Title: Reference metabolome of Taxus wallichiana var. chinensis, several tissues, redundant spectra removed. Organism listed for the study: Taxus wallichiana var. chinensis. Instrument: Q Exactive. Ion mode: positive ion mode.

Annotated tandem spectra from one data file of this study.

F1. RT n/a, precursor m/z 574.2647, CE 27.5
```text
    93.070 / 6 = C7H9+
    105.070 / 8 = C8H9+
    107.049 / 18 = C7H7O+
    121.101 / 22 = C9H13+
    137.060 / 100 = C8H9O2+
    151.039 / 6 = C8H7O3+
    151.076 / 37 = C9H11O2+
    161.059 / 78 = C10H9O2+
    161.096 / 16 = C11H13O+
    163.075 / 40 = C10H11O2+
    175.075 / 15 = C11H11O2+
    189.091 / 63 = C12H13O2+
    203.070 / 10 = C12H11O3+
    204.078 / 19 = C12H12O3+•
    207.101 / 50 = C12H15O3+
    219.102 / 18 = C13H15O3+
    237.092 / 8 = C16H13O2+
    253.087 / 7 = C16H13O3+
    265.086 / 34 = C17H13O3+
    277.087 / 18 = C18H13O3+
    279.102 / 19 = C18H15O3+
    291.101 / 7 = C19H15O3+
    295.099 / 7
    297.113 / 19 = C18H17O4+
    309.111 / 8
    321.112 / 21 = C20H17O4+
    327.121 / 7
    329.140 / 7
    339.124 / 6
    340.130 / 20
    341.140 / 9
    355.151 / 12
    479.207 / 25 = C28H31O7+
    509.215 / 20
    521.217 / 8 = C30H33O8+
    539.225 / 26
```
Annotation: Ion C30H40NO10+, likely [M+NH4]+ of C30H36O10; structure open.
Possible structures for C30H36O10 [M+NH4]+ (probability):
- COc1cc(C(O)C(CO)Oc2ccc(C3Oc4c(OC)cc(CCCO)cc4C3CO)cc2OC)ccc1O 38%
- other 62%

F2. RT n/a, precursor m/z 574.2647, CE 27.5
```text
    93.070 / 6 = C7H9+
    105.070 / 8 = C8H9+
    107.049 / 18 = C7H7O+
    121.101 / 22 = C9H13+
    137.060 / 100 = C8H9O2+
    151.039 / 6 = C8H7O3+
    151.076 / 37 = C9H11O2+
    161.059 / 78 = C10H9O2+
    161.096 / 16 = C11H13O+
    163.075 / 40 = C10H11O2+
    175.075 / 15 = C11H11O2+
    189.091 / 63 = C12H13O2+
    203.070 / 10 = C12H11O3+
    204.078 / 19 = C12H12O3+•
    207.101 / 50 = C12H15O3+
    219.102 / 18 = C13H15O3+
    237.092 / 8 = C16H13O2+
    253.087 / 7 = C16H13O3+
    265.086 / 34 = C17H13O3+
    277.087 / 18 = C18H13O3+
    279.102 / 19 = C18H15O3+
    291.101 / 7 = C19H15O3+
    295.099 / 7
    297.113 / 19 = C18H17O4+
    309.111 / 8
    321.112 / 21 = C20H17O4+
    327.121 / 7
    329.140 / 7
    339.124 / 6
    340.130 / 20
    341.140 / 9
    355.151 / 12
    479.207 / 25 = C28H31O7+
    509.215 / 20
    521.217 / 8 = C30H33O8+
    539.225 / 26
```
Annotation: Ion C30H40NO10+, likely [M+NH4]+ of C30H36O10; structure open.
Possible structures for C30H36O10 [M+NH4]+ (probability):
- COc1cc(C(O)C(CO)Oc2ccc(C3Oc4c(OC)cc(CCCO)cc4C3CO)cc2OC)ccc1O 38%
- other 62%

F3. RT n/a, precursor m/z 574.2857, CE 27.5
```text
    69.034 / 6 = C4H5O+
    81.034 / 13 = C5H5O+
    85.029 / 9 = C4H5O2+
    97.029 / 9 = C5H5O2+
    105.034 / 100 = C7H5O+
    109.029 / 12 = C6H5O2+
    123.044 / 12 = C7H7O2+
    127.039 / 8 = C6H7O3+
    249.075 / 25 = C13H13O5+
    267.086 / 34 = C13H15O6+
```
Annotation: Ion C27H44NO12+, likely [M+NH4]+ of C27H40O12; structure open.

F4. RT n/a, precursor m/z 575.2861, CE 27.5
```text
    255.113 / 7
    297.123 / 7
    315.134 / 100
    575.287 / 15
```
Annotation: Unassigned.

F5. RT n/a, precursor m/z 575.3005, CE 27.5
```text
    67.055 / 11 = C5H7+
    95.050 / 24 = C6H7O+
    95.086 / 17 = C7H11+
    105.070 / 6 = C8H9+
    107.086 / 7 = C8H11+
    109.102 / 11 = C8H13+
    119.086 / 20 = C9H11+
    121.101 / 11 = C9H13+
    123.044 / 45 = C7H7O2+
    133.101 / 12 = C10H13+
    139.039 / 12 = C7H7O3+
    147.044 / 25 = C9H7O2+
    147.117 / 4 = C11H15+
    151.039 / 56 = C8H7O3+
    153.055 / 25 = C8H9O3+
    163.038 / 13 = C9H7O3+
    163.075 / 10 = C10H11O2+
    165.054 / 25 = C9H9O3+
    175.148 / 27 = C13H19+
    177.055 / 6 = C10H9O3+
    179.070 / 9 = C10H11O3+
    181.049 / 7 = C9H9O4+
    189.054 / 21 = C11H9O3+
    191.070 / 100 = C11H11O3+
    193.086 / 9 = C11H13O3+
    205.086 / 31 = C12H13O3+
    233.080 / 6 = C13H13O4+
    285.075 / 12
    285.221 / 21 = C20H29O+
    303.086 / 29 = C16H15O6+
    341.100 / 17
    343.117 / 79 = C19H19O6+
    423.252 / 16 = C27H35O4+
    557.290 / 7 = C35H41O6+
    575.299 / 13 = C35H43O7+ precursor
```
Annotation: Precursor ion composition C35H43O7+; no structure assigned.

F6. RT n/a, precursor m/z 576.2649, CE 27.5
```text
    69.034 / 5 = C4H5O+
    93.070 / 8 = C7H9+
    95.086 / 45 = C7H11+
    97.029 / 6 = C5H5O2+
    99.045 / 6 = C5H7O2+
    109.029 / 6 = C6H5O2+
    109.102 / 25 = C8H13+
    119.086 / 23 = C9H11+
    127.039 / 9 = C6H7O3+
    137.060 / 9 = C8H9O2+
    137.096 / 100 = C9H13O+
    155.107 / 21 = C9H15O2+
    165.091 / 30 = C10H13O2+
    183.101 / 16 = C10H15O3+
    201.112 / 33 = C10H17O4+
    309.133 / 46 = C16H21O6+
    327.144 / 5 = C16H23O7+
    345.154 / 14 = C16H25O8+
```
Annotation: Ion C26H42NO13+, likely [M+NH4]+ of C26H38O13; structure open.

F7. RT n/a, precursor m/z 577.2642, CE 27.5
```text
    79.055 / 8 = C6H7+
    81.070 / 6 = C6H9+
    93.070 / 15 = C7H9+
    95.050 / 8 = C6H7O+
    105.070 / 9 = C8H9+
    107.086 / 6 = C8H11+
    111.044 / 8 = C6H7O2+
    119.086 / 16 = C9H11+
    121.065 / 7 = C8H9O+
    121.101 / 17 = C9H13+
    135.080 / 8 = C9H11O+
    137.096 / 6 = C9H13O+
    143.086 / 7 = C11H11+
    145.101 / 24 = C11H13+
    147.081 / 9 = C10H11O+
    149.095 / 12 = C10H13O+
    159.081 / 6 = C11H11O+
    161.096 / 17 = C11H13O+
    169.101 / 8 = C13H13+
    173.095 / 7 = C12H13O+
    179.085 / 6 = C14H11+
    183.118 / 8
    187.113 / 7
    197.132 / 9 = C15H17+
    205.123 / 6 = C13H17O2+
    207.117 / 9 = C16H15+
    209.133 / 6 = C16H17+
    211.113 / 6 = C15H15O+
    219.117 / 7 = C17H15+
    249.164 / 6 = C19H21+
    267.174 / 9 = C19H23O+
    295.168 / 35
    313.180 / 100 = C20H25O3+
    355.190 / 46 = C22H27O4+
    373.201 / 22 = C22H29O5+
    415.214 / 7
```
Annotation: Ion formula C30H41O11+; adduct and structure open.

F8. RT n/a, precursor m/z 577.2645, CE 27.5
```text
    105.070 / 26 = C8H9+
    131.086 / 25 = C10H11+
    143.086 / 50 = C11H11+
    145.101 / 24 = C11H13+
    155.086 / 35 = C12H11+
    157.101 / 25 = C12H13+
    159.080 / 31 = C11H11O+
    169.101 / 58 = C13H13+
    171.080 / 46 = C12H11O+
    171.117 / 30 = C13H15+
    173.096 / 28 = C12H13O+
    181.101 / 23 = C14H13+
    183.117 / 37 = C14H15+
    187.112 / 23 = C13H15O+
    193.102 / 32 = C15H13+
    195.117 / 34 = C15H15+
    197.096 / 42 = C14H13O+
    199.112 / 27 = C14H15O+
    201.128 / 24 = C14H17O+
    207.117 / 30 = C16H15+
    209.132 / 24 = C16H17+
    211.112 / 27 = C15H15O+
    215.107 / 23 = C14H15O2+
    221.133 / 23 = C17H17+
    225.127 / 39 = C16H17O+
    237.128 / 23 = C17H17O+
    249.163 / 42 = C19H21+
    253.158 / 24 = C18H21O+
    267.174 / 36 = C19H23O+
    277.159 / 31 = C20H21O+
    295.169 / 100 = C20H23O2+
    313.180 / 80 = C20H25O3+
    355.190 / 41 = C22H27O4+
    373.202 / 34 = C22H29O5+
    415.211 / 29 = C24H31O6+
    475.232 / 47 = C26H35O8+
```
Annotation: Ion formula C30H41O11+; adduct and structure open.

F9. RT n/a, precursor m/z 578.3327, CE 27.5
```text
    67.055 / 7 = C5H7+
    81.071 / 10 = C6H9+
    93.070 / 21 = C7H9+
    95.049 / 9 = C6H7O+
    95.086 / 12 = C7H11+
    105.070 / 11 = C8H9+
    107.086 / 16 = C8H11+
    109.102 / 12 = C8H13+
    119.086 / 40 = C9H11+
    121.102 / 10 = C9H13+
    131.085 / 7 = C10H11+
    133.101 / 100 = C10H13+
    135.080 / 13 = C9H11O+
    143.086 / 9 = C11H11+
    145.101 / 53 = C11H13+
    147.117 / 11 = C11H15+
    157.101 / 11 = C12H13+
    159.117 / 17 = C12H15+
    161.096 / 10 = C11H13O+
    163.112 / 17 = C11H15O+
    167.085 / 6 = C13H11+
    169.101 / 9 = C13H13+
    171.117 / 15 = C13H15+
    173.132 / 10 = C13H17+
    181.102 / 7 = C14H13+
    183.117 / 10 = C14H15+
    185.133 / 9 = C14H17+
    195.117 / 13 = C15H15+
    197.133 / 10 = C15H17+
    209.132 / 24 = C16H17+
    223.148 / 17 = C17H19+
    265.195 / 74 = C20H25+
    283.205 / 16 = C20H27O+
    325.215 / 9
    343.227 / 6 = C22H31O3+
    385.237 / 27 = C24H33O4+
```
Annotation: Ion C31H48NO9+, likely [M+NH4]+ of C31H44O9; structure open.
Possible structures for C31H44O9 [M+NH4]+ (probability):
- C=C1C(OC(C)=O)CCC2(C)CC(OC(C)=O)C3=C(C)CC(OC(=O)C(C)C(C)=O)C(C(OC(C)=O)C12)C3(C)C (in silico) 13%
- other 87%

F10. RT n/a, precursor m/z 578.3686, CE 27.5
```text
    81.070 / 17 = C6H9+
    85.058 / 14
    93.070 / 23 = C7H9+
    95.086 / 29 = C7H11+
    105.071 / 21 = C8H9+
    119.086 / 61 = C9H11+
    123.869 / 15
    133.101 / 89 = C10H13+
    145.101 / 65 = C11H13+
    147.117 / 17 = C11H15+
    163.112 / 27 = C11H15O+
    209.132 / 30 = C16H17+
    223.149 / 23 = C17H19+
    265.196 / 100 = C20H25+
    385.239 / 20
    533.281 / 21
```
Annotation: Ion C32H52NO8+, likely [M+NH4]+ of C32H48O8; structure open. Likely class: Prenol lipids.
Possible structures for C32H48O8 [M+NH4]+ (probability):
- C=C1C(OC(C)=O)CCC2(C)CC(OC(C)=O)C3=C(C)CC(OC(=O)C(C)CCC)C(C(OC(C)=O)C12)C3(C)C (in silico) 8%
- C=C1C(OC(=O)CC)CCC2(C)CC(OC(C)=O)C3=C(C)CC(OC(=O)C(C)CC)C(C(OC(C)=O)C12)C3(C)C (in silico) 4%
- other 88%

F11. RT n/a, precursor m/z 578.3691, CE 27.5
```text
    81.070 / 7 = C6H9+
    93.070 / 14 = C7H9+
    95.050 / 8 = C6H7O+
    95.086 / 4 = C7H11+
    105.070 / 7 = C8H9+
    107.086 / 8 = C8H11+
    109.101 / 6 = C8H13+
    117.070 / 7 = C9H9+
    119.086 / 44 = C9H11+
    121.101 / 4 = C9H13+
    130.078 / 4
    131.086 / 5 = C10H11+
    133.101 / 100 = C10H13+
    143.085 / 4 = C11H11+
    145.101 / 70 = C11H13+
    147.117 / 7 = C11H15+
    155.086 / 4 = C12H11+
    157.101 / 16 = C12H13+
    159.117 / 15 = C12H15+
    163.112 / 19 = C11H15O+
    169.102 / 5 = C13H13+
    171.117 / 23 = C13H15+
    181.102 / 6 = C14H13+
    183.118 / 8 = C14H15+
    185.133 / 4 = C14H17+
    195.117 / 7 = C15H15+
    197.133 / 16 = C15H17+
    208.125 / 4
    209.133 / 30 = C16H17+
    223.148 / 23 = C17H19+
    265.195 / 77 = C20H25+
    283.206 / 5 = C20H27O+
    325.215 / 6
    385.236 / 27
    518.348 / 6 = C30H48NO6+
    578.368 / 47 = C32H52NO8+ precursor
```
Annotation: Ion C32H52NO8+, likely [M+NH4]+ of C32H48O8; structure open. Likely class: Prenol lipids.
Possible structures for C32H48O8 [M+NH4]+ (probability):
- C=C1C(OC(C)=O)CCC2(C)CC(OC(C)=O)C3=C(C)CC(OC(=O)C(C)CCC)C(C(OC(C)=O)C12)C3(C)C (in silico) 8%
- C=C1C(OC(=O)CC)CCC2(C)CC(OC(C)=O)C3=C(C)CC(OC(=O)C(C)CC)C(C(OC(C)=O)C12)C3(C)C (in silico) 4%
- other 88%

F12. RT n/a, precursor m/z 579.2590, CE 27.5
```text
    69.071 / 13 = C5H9+
    95.050 / 14 = C6H7O+
    97.065 / 29 = C6H9O+
    105.034 / 100 = C7H5O+
    105.070 / 10 = C8H9+
    131.086 / 5 = C10H11+
    143.086 / 15 = C11H11+
    155.085 / 14 = C12H11+
    169.102 / 16 = C13H13+
    171.081 / 19 = C12H11O+
    173.096 / 11 = C12H13O+
    181.102 / 9 = C14H13+
    183.116 / 5 = C14H15+
    187.112 / 8 = C13H15O+
    193.101 / 10 = C15H13+
    195.117 / 10 = C15H15+
    197.096 / 20 = C14H13O+
    207.117 / 11 = C16H15+
    209.096 / 11 = C15H13O+
    211.112 / 10 = C15H15O+
    215.107 / 8 = C14H15O2+
    223.148 / 5 = C17H19+
    225.128 / 14 = C16H17O+
    234.142 / 5
    251.142 / 8
    253.122 / 5 = C17H17O2+
    262.136 / 5
    267.174 / 13 = C19H23O+
    269.154 / 10 = C18H21O2+
    277.160 / 11 = C20H21O+
    295.169 / 45 = C20H23O2+
    311.165 / 12 = C20H23O3+
    313.179 / 14 = C20H25O3+
    355.190 / 10 = C22H27O4+
    415.212 / 18 = C24H31O6+
    477.227 / 11 = C29H33O6+
```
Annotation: Ion formula C33H39O9+; adduct and structure open.
Possible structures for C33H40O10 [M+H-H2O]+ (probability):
- Florxenilide A, C=C1C(O)C(OC(=O)c2ccccc2)C=C(C)CCC2C(C(OC(C)=O)C(C=C(C)C)OC(C)=O)=COC(OC(C)=O)C12 6%
- C=C1C(O)C(OC(C)=O)C=C(C)CCC2C(C(OC(C)=O)C(C=C(C)C)OC(=O)c3ccccc3)=COC(OC(C)=O)C12 5%
- other 89%

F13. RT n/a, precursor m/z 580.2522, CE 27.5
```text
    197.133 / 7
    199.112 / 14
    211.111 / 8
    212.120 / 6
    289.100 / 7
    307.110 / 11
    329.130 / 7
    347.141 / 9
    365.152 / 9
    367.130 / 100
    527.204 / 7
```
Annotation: No confident match or formula.

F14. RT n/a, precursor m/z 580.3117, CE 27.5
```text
    81.034 / 24 = C5H5O+
    91.055 / 9 = C7H7+
    93.070 / 36 = C7H9+
    95.050 / 22 = C6H7O+
    95.086 / 11 = C7H11+
    105.070 / 33 = C8H9+
    107.086 / 18 = C8H11+
    119.086 / 34 = C9H11+
    121.101 / 15 = C9H13+
    131.085 / 14 = C10H11+
    133.101 / 100 = C10H13+
    135.081 / 21 = C9H11O+
    143.086 / 25 = C11H11+
    145.102 / 21 = C11H13+
    147.117 / 10 = C11H15+
    157.101 / 23 = C12H13+
    159.117 / 13 = C12H15+
    161.096 / 47 = C11H13O+
    169.101 / 17 = C13H13+
    171.117 / 16 = C13H15+
    173.132 / 22 = C13H17+
    183.117 / 11 = C14H15+
    197.132 / 10 = C15H17+
    199.149 / 12 = C15H19+
    207.117 / 26 = C16H15+
    221.132 / 28 = C17H17+
    233.132 / 10 = C18H17+
    234.141 / 9
    235.148 / 9 = C18H19+
    248.156 / 22 = C19H20+•
    253.195 / 9 = C19H25+
    263.179 / 65 = C20H23+
    281.190 / 60 = C20H25O+
    323.199 / 21
    383.222 / 34 = C24H31O4+
    443.244 / 23 = C26H35O6+
```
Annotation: Ion C30H46NO10+, likely [M+NH4]+ of C30H42O10; structure open. Likely class: Prenol lipids.

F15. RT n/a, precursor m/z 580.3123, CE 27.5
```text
    91.055 / 19 = C7H7+
    93.070 / 14 = C7H9+
    95.050 / 15 = C6H7O+
    105.070 / 36 = C8H9+
    107.086 / 5 = C8H11+
    117.070 / 7 = C9H9+
    119.086 / 31 = C9H11+
    121.101 / 6 = C9H13+
    128.062 / 18 = C10H8+•
    129.070 / 5 = C10H9+
    131.085 / 57 = C10H11+
    133.101 / 100 = C10H13+
    135.080 / 6 = C9H11O+
    143.086 / 59 = C11H11+
    145.101 / 35 = C11H13+
    147.117 / 8 = C11H15+
    157.101 / 13 = C12H13+
    159.116 / 16 = C12H15+
    161.096 / 16 = C11H13O+
    163.111 / 7 = C11H15O+
    169.101 / 5 = C13H13+
    171.117 / 15 = C13H15+
    183.117 / 8 = C14H15+
    195.118 / 7 = C15H15+
    206.109 / 8
    207.117 / 22 = C16H15+
    209.133 / 15 = C16H17+
    220.125 / 5
    221.133 / 7 = C17H17+
    223.148 / 6 = C17H19+
    263.179 / 44 = C20H23+
    265.194 / 22
    281.190 / 7 = C20H25O+
    341.211 / 11 = C22H29O3+
    385.238 / 13 = C24H33O4+
    443.243 / 6 = C26H35O6+
```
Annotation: Ion C30H46NO10+, likely [M+NH4]+ of C30H42O10; structure open. Likely class: Prenol lipids.

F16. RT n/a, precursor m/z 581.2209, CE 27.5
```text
    78.028 / 1
    163.039 / 1 = C9H7O3+
    190.934 / 1
    193.049 / 1
    237.073 / 1 = C10H14NaO5+
    238.069 / 1
    241.092 / 2 = C8H17O8+
    247.094 / 1 = C12H16NaO4+
    280.809 / 1
    283.100 / 1
    367.138 / 1 = C18H23O8+
    552.137 / 1
    581.221 / 100 = C26H38NaO13+ precursor
```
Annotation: Ion formula C26H38NaO13+; adduct and structure open.

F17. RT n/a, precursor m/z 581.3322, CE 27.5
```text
    79.055 / 6 = C6H7+
    81.071 / 11 = C6H9+
    93.070 / 5 = C7H9+
    95.086 / 9 = C7H11+
    105.070 / 7 = C8H9+
    107.086 / 22 = C8H11+
    109.102 / 5 = C8H13+
    119.050 / 4 = C8H7O+
    119.086 / 6 = C9H11+
    133.065 / 8 = C9H9O+
    133.101 / 9 = C10H13+
    135.081 / 100 = C9H11O+
    145.065 / 8 = C10H9O+
    161.096 / 7 = C11H13O+
    163.112 / 11 = C11H15O+
    283.206 / 24 = C20H27O+
```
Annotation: Ion formula C31H49O10+; adduct and structure open.

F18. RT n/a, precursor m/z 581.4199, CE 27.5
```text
    55.055 / 6 = C4H7+
    67.055 / 14 = C5H7+
    69.071 / 8 = C5H9+
    79.055 / 7 = C6H7+
    81.071 / 17 = C6H9+
    83.086 / 6 = C6H11+
    91.055 / 7 = C7H7+
    93.070 / 9 = C7H9+
    95.086 / 13 = C7H11+
    105.070 / 8 = C8H9+
    107.086 / 9 = C8H11+
    109.102 / 7 = C8H13+
    119.086 / 9 = C9H11+
    121.101 / 9 = C9H13+
    131.086 / 7 = C10H11+
    133.101 / 8 = C10H13+
    135.044 / 7 = C8H7O2+
    135.117 / 5 = C10H15+
    143.086 / 8 = C11H11+
    145.101 / 8 = C11H13+
    147.117 / 7 = C11H15+
    157.101 / 9 = C12H13+
    159.117 / 7 = C12H15+
    169.101 / 9 = C13H13+
    171.117 / 8 = C13H15+
    173.133 / 5 = C13H17+
    181.102 / 5 = C14H13+
    183.117 / 9 = C14H15+
    185.132 / 7 = C14H17+
    195.117 / 6 = C15H15+
    197.133 / 9 = C15H17+
    209.133 / 6 = C16H17+
    211.149 / 6 = C16H19+
    489.374 / 6 = C34H49O2+
    563.410 / 9 = C37H55O4+
    581.420 / 100 = C37H57O5+ precursor
```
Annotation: Ion formula C37H57O5+; adduct and structure open.
